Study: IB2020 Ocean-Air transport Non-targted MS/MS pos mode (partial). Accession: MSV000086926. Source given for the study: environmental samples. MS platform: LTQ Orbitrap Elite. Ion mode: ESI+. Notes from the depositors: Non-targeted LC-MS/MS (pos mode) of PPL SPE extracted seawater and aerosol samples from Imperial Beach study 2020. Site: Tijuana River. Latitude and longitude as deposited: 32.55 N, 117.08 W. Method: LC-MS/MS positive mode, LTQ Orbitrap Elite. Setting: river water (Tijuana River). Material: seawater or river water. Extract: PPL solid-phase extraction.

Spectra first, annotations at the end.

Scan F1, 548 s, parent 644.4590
    (59.0491; 39)
    (62.0545; 20)
    (73.0643; 622) <C4H9O+>
    (87.0438; 37)
    (100.0550; 24)
    (117.0541; 188) <C5H9O3+>
    (117.0908; 36)
    (131.0698; 844) <C6H11O3+>
    (145.0854; 999) <C7H13O3+>
    (182.8343; 24)
    (189.1118; 21)
    (194.8172; 23)
    (316.6853; 24)
    (420.0131; 25)
    (436.3120; 21)
    (447.7073; 24)
Scan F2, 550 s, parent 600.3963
    (73.0643; 605) <C4H9O+>
    (87.0434; 42) <C4H7O2+>
    (131.0698; 450) <C6H11O3+>
    (145.0854; 999) <C7H13O3+>
    (203.1281; 21)
Scan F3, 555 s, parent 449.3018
    (121.0393; 472) <C6H5N2O+>
    (125.0957; 70) <C8H13O+>
    (139.0498; 139) <C6H7N2O2+>
    (153.0903; 24)
    (203.1273; 60) <C10H19O4+>
    (261.2200; 27)
    (279.2314; 63) <C18H31O2+>
    (417.2755; 32)
    (431.2896; 999) <C25H39N2O4+ loss of H2O>
    (449.3010; 560) <C25H41N2O5+ (precursor)>
Scan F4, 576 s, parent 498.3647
    (57.0702; 23)
    (59.0488; 34)
    (71.0851; 107) <C5H11+>
    (85.1007; 74) <C6H13+>
    (89.0592; 154) <C4H9O2+>
    (103.0749; 23)
    (117.0541; 999) <C5H9O3+>
    (133.0854; 102) <C6H13O3+>
    (161.0803; 115) <C7H13O4+>
    (177.1118; 40) <C8H17O4+>
    (215.2017; 22)
Scan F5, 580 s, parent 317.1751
    (225.1665; 66)
    (257.1294; 76)
    (257.1527; 999) <C17H21O2+ loss of C2H4O2>
    (258.1561; 234)
    (271.1685; 146) <C18H23O2+ loss of CH2O2>
    (272.1722; 31)
    (285.1478; 319) <C18H21O3+ loss of CH4O>
    (285.1872; 119)
    (286.1515; 80)
    (286.1917; 26)
    (299.1634; 376) <C19H23O3+ loss of H2O>
    (300.1668; 101)
    (317.1745; 229) <C19H25O4+ (precursor)>
Scan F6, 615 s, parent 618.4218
    (117.0536; 999) <C5H9O3+>
    (147.0801; 342) <C10H11O+>
    (152.0541; 189) <C4H10NO5+>
    (161.0817; 485)
    (247.2058; 318)
    (291.2315; 289) <C19H31O2+>
    (381.1700; 207)
    (530.9921; 206)
Scan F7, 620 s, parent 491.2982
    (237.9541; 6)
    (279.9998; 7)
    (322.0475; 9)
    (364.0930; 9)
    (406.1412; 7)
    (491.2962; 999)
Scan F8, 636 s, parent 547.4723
    (67.0537; 326) <C5H7+>
    (69.0694; 400) <C5H9+>
    (81.0694; 746) <C6H9+>
    (83.0849; 595) <C6H11+>
    (93.0693; 274) <C7H9+>
    (95.0849; 827) <C7H11+>
    (97.1006; 639) <C7H13+>
    (107.0851; 256) <C8H11+>
    (109.1006; 422) <C8H13+>
    (111.1161; 385) <C8H15+>
    (121.1006; 884) <C9H13+>
    (123.1162; 470) <C9H15+>
    (135.1162; 999) <C10H15+>
    (137.1318; 308) <C10H17+>
    (149.1319; 420) <C11H17+>
    (219.2104; 409) <C16H27+>
    (237.2203; 859) <C16H29O+>
    (547.4716; 435) <C35H63O4+ (precursor)>
Scan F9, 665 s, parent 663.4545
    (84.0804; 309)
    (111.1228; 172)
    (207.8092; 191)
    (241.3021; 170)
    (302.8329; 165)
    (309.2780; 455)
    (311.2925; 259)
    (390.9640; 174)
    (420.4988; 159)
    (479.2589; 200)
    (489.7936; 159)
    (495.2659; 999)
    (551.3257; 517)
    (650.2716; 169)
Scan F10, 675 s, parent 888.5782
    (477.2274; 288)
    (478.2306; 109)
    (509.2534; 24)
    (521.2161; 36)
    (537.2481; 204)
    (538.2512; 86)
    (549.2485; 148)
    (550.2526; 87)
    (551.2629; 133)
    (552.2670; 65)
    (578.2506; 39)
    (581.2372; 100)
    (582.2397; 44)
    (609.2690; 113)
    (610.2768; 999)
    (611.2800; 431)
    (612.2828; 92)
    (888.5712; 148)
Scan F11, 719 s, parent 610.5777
    (255.2311; 66) <C16H31O2+>
    (283.2623; 999) <C18H35O2+>
    (311.2929; 71) <C20H39O2+>
Scan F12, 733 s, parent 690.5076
    (81.0700; 99) <C6H9+>
    (84.9356; 60)
    (95.0856; 114) <C7H11+>
    (97.1013; 107) <C7H13+>
    (107.8851; 58)
    (109.1011; 61) <C8H13+>
    (123.1176; 92)
    (137.1329; 57)
    (219.2115; 83)
    (237.2203; 193) <C16H29O+>
    (239.2373; 129)
    (280.2631; 118) <C18H34NO+>
    (283.2630; 230) <C18H35O2+>
    (311.2607; 57)
    (313.2743; 96)
    (518.3893; 87)
    (549.4855; 999) <C35H65O4+>
    (658.5878; 61)

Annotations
F1 (644.4590): C31H66NO12+; most likely C31H62O12 as [M+NH4]+. No structure assigned. (p = 0.93).
Chance of each structure for C31H62O12 [M+NH4]+: CCCCCCCCOCCOCCOCCOCCOCCOCCOCCOCCOCCOCCC(=O)OCC: 48%; none of these: 52%
F2 (600.3963): C28H58NO12+; most likely C28H54O12 as [M+NH4]+. No structure assigned. (p = 0.97)
F3 (449.3018): The ion is C25H41N2O5+.
F4 (498.3647): C24H52NO9+; most likely C24H48O9 as [M+NH4]+. No structure assigned. Class: Carboxylic acids and derivatives.
Chance of each structure for C24H48O9 [M+NH4]+: CCCCCCCCCOCCOCCOCCOCCOCCOCCOCC(=O)OC (in silico): 22%; none of these: 78%
F5 (317.1751): The ion is C19H25O4+. (p = 0.99).
Chance of each structure for C19H24O4 [M+H]+: COC(=O)C1(C)CCCC2(C)c3cc(OC)ccc3C(=O)CC12: 18%; none of these: 82%
F6 (618.4218): C32H60NO10+; most likely C32H56O10 as [M+NH4]+. No structure assigned. Class: Phenol ethers.
Chance of each structure for C32H56O10 [M+NH4]+: CCCCCCCCCc1ccc(OCCOCCOCCOCCOCCOCCOCCOCC(=O)OC)cc1: 48%; CCCCCCCCCc1ccc(OCCOCCOCCOCCOCCOCCOCCOCCC(=O)O)cc1: 24%; none of these: 28%
F7 (491.2982): Unassigned.
F8 (547.4723): The ion is C35H63O4+. Class: Glycerolipids.
F9 (663.4545): Not annotated.
F10 (888.5782): No confident match or formula.
F11 (610.5777): Ion formula probably C38H76NO4+. (p = 0.82)
F12 (690.5076): Lipid: PE 32:1 (C37H72NO8P, [M+H]+).
